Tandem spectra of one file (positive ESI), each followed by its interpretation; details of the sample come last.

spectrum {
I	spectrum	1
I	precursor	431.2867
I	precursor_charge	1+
[83.0496,5%] = C5H7O+,[86.0969,100%] = C5H12N+,[87.1001,7%],[111.0443,11%] = C6H7O2+,[155.0701,82%],[173.0807,19%]
[185.1647,50%] = C10H21N2O+,[186.1682,7%],[213.1595,41%] = C11H21N2O2+,[214.1629,7%],[217.1068,14%] = C10H17O5+,[219.1337,35%] = C9H19N2O4+
[220.1371,5%],[389.1800,8%]
}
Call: Likely formula C20H38N4O6 ([M+H]+, ion C20H39N4O6+). Class: Polypeptides. Observed at 128 s.

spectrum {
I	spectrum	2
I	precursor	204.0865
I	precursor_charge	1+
[84.0449,11%] = C4H6NO+ loss of C4H8O4,[96.0448,9%] = C5H6NO+ loss of C3H8O4,[98.0604,8%] = C5H8NO+ loss of C3H6O4,[126.0550,32%] = C6H8NO2+ loss of C2H6O3,[138.0549,100%] = C7H8NO2+ loss of CH6O3,[139.0583,10%]
[144.0654,28%] = C6H10NO3+ loss of C2H4O2,[168.0654,11%] = C8H10NO3+ loss of 2 H2O,[186.0758,5%] = C8H12NO4+ loss of H2O
}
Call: Composition C8H14NO5+; not identified further. Class: Organooxygen compounds. Observed at 29 s.

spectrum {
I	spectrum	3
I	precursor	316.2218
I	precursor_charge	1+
[86.0969,100%] = C5H12N+,[87.1002,6%],[102.0917,15%] = C5H12NO+,[114.0916,5%] = C6H12NO+,[123.1170,4%] = C9H15+ loss of C6H15N3O4,[199.1804,58%] = C11H23N2O+ loss of C4H7NO3
[200.1838,8%],[203.1387,5%] = C9H19N2O3+ loss of C6H11NO,[216.1228,7%] = C10H18NO4+ loss of C5H12N2,[227.1751,16%] = C12H23N2O2+ loss of C3H7NO2
}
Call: Likely formula C15H29N3O4 ([M+H]+, ion C15H30N3O4+). Observed at 90 s.

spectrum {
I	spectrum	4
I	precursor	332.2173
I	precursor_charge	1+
[86.0969,100%] = C5H12N+,[87.1002,7%],[114.0915,7%] = C6H12NO+,[123.0554,7%] = C6H7N2O+,[136.0616,7%] = C4H10NO4+ loss of C11H20N2O,[199.1803,60%] = C11H23N2O+ loss of C4H7NO4
[200.1839,9%],[227.1751,15%] = C12H23N2O2+ loss of C3H7NO3
}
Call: Likely formula C15H29N3O5 ([M+H]+, ion C15H30N3O5+). Class: Polypeptides. Observed at 58 s.

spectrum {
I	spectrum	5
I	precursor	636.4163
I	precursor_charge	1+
[84.0450,9%],[86.0970,25%],[87.0445,12%] = C4H7O2+,[89.0602,100%] = C4H9O2+,[106.0503,5%],[131.0706,5%] = C6H11O3+
[133.0860,79%] = C6H13O3+,[134.0893,5%],[136.0757,7%],[177.1121,24%] = C8H17O4+,[221.1381,5%] = C10H21O5+,[244.1299,5%]
[591.3574,13%] = C26H55O14+ loss of C2H7N,[636.4165,11%] = C28H62NO14+ (precursor)
}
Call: Composition C28H62NO14+; not identified further. Class: Organooxygen compounds. Observed at 160 s.

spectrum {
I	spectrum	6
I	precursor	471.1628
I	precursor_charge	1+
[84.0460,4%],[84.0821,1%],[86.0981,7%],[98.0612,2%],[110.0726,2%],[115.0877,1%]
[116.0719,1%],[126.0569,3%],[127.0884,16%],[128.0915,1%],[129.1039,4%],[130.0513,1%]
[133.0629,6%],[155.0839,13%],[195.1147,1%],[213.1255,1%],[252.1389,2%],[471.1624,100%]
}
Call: No annotation. Observed at 69 s.

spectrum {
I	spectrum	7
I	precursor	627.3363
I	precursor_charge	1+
[86.0969,79%] = C5H12N+,[126.0551,10%] = C6H8NO2+,[157.0970,35%] = C7H13N2O2+,[167.0814,100%] = C8H11N2O2+,[168.0850,9%],[171.0764,10%] = C7H11N2O3+
[185.0919,57%] = C8H13N2O3+,[199.0711,13%] = C8H11N2O4+,[254.1133,16%] = C11H16N3O4+,[280.1653,51%] = C14H22N3O3+,[298.1758,35%],[365.1454,22%]
[383.1563,14%] = C16H23N4O7+,[383.2641,12%],[411.2594,10%],[478.2299,12%] = C22H32N5O7+ loss of C6H15NO3,[496.2396,26%] = C22H34N5O8+ loss of C6H13NO2,[514.2499,14%] = C22H36N5O9+ loss of C6H11NO
}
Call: Composition C28H47N6O10+; not identified further. Observed at 148 s.

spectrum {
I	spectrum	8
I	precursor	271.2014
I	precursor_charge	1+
[114.0915,100%] = C6H12NO+ loss of C8H15NO2,[115.0949,7%],[123.0919,6%] = C7H11N2+ loss of C7H16O3,[140.1069,4%] = C8H14NO+ loss of C6H13NO2,[156.1746,4%] = C10H22N+ loss of C4H5NO3,[271.2012,60%] = C14H27N2O3+ (precursor)
}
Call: Tentative composition C14H27N2O3+. Another ion of the same compound would help confirm this. Observed at 83 s.

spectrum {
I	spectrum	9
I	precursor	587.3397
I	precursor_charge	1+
[86.0969,56%] = C5H12N+,[157.0970,48%] = C7H13N2O2+,[167.0813,23%] = C8H11N2O2+,[173.1283,16%] = C8H17N2O2+,[185.0919,73%] = C8H13N2O3+,[201.1231,14%] = C9H17N2O3+
[236.1026,16%] = C11H14N3O3+,[254.1131,100%],[255.1163,15%],[272.1236,44%],[339.2022,14%],[349.1864,17%]
[357.2126,19%],[367.1971,44%],[385.2074,39%] = C17H29N4O6+,[470.2968,18%] = C22H40N5O6+ loss of C4H7NO3,[498.2916,27%] = C23H40N5O7+ loss of C3H7NO2,[587.3400,15%] = C26H47N6O9+ (precursor)
}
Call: Likely formula C26H46N6O9 ([M+H]+, ion C26H47N6O9+). Class: Polypeptides. Observed at 144 s.

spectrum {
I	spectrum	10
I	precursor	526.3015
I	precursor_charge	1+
[84.0450,8%] = C4H6NO+,[84.0813,14%] = C5H10N+,[126.0565,9%],[127.0866,14%] = C6H11N2O+,[129.1022,71%] = C6H13N2O+,[130.0499,7%] = C5H8NO3+
[147.0763,31%] = C5H11N2O3+,[155.0834,11%],[186.1236,29%] = C8H16N3O2+,[227.1027,9%] = C10H15N2O4+,[244.1288,100%] = C10H18N3O4+,[245.1326,13%]
[283.1759,29%],[380.2371,4%],[526.2987,60%] = C23H40N7O7+ (precursor)
}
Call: Likely formula C23H39N7O7 ([M+H]+, ion C23H40N7O7+). Class: Polypeptides. Observed at 52 s.

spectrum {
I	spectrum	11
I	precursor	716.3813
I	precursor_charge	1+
[86.0969,78%] = C5H12N+,[157.0971,37%] = C7H13N2O2+,[167.0814,100%] = C8H11N2O2+,[185.0919,61%] = C8H13N2O3+,[199.1802,14%] = C11H23N2O+,[280.1652,58%]
[298.1757,45%],[365.1451,32%],[383.1560,22%],[383.2643,15%],[411.2593,15%],[478.2292,22%]
[496.2398,39%],[497.2427,13%],[500.3072,31%],[514.2502,24%],[609.3238,16%] = C28H45N6O9+ loss of C3H9NO3,[627.3341,24%] = C28H47N6O10+ loss of C3H7NO2
}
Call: Likely formula C31H53N7O12 ([M+H]+, ion C31H54N7O12+). Class: Polypeptides. Observed at 146 s.

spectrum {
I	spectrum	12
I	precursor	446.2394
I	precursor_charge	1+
[84.0457,17%],[98.0605,34%] = C5H8NO+,[110.0718,19%] = C5H8N3+,[126.0551,47%] = C6H8NO2+,[127.0866,71%] = C6H11N2O+,[147.0780,14%]
[155.0833,45%],[167.1184,23%] = C9H15N2O+,[195.1131,33%] = C10H15N2O2+,[224.1424,18%] = C13H20O3+•,[244.1328,25%],[252.1343,54%] = C12H18N3O3+ loss of C10H14N2O2
[268.8944,15%],[321.1975,13%] = C21H25N2O+ loss of CH7N3O4,[349.1872,61%] = C17H25N4O4+ loss of C5H7NO,[350.1942,16%] = C17H26N4O4+•,[418.2507,13%],[446.2388,100%] = C22H32N5O5+ (precursor)
}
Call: Likely formula C22H31N5O5 ([M+H]+, ion C22H32N5O5+). Observed at 68 s.
Possible structures (probability): O=C1NCC(=O)N2CCCC2C(=O)N2CCCC2C(=O)N2CCCC2C(=O)N2CCCC12 as [M+H]+ (in silico) 0.09; NCC(=O)N1CCCC1C(=O)N1CCCC1C(=O)N1CCCC1C(=O)N1CCCC1C(=O)O as [M+H-H2O]+ 0.05; none of these 0.86

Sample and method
Species: Homo sapiens
Acquired on: Q Exactive
Preparation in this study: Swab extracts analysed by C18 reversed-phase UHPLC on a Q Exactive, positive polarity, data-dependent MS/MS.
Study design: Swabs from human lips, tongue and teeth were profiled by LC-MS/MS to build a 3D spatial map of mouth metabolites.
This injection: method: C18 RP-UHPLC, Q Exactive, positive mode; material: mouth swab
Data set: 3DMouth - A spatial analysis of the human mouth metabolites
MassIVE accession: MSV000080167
